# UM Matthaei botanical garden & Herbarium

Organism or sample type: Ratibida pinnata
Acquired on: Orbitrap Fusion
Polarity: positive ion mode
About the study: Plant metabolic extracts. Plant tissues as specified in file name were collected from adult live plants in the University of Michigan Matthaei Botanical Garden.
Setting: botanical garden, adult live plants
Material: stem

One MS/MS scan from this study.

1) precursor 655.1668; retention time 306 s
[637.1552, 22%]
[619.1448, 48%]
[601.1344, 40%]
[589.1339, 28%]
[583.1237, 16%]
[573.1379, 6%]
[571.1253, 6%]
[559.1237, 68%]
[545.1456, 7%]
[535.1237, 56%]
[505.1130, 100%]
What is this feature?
Tentative composition C32H31O15+. Estimated probability 0.78.
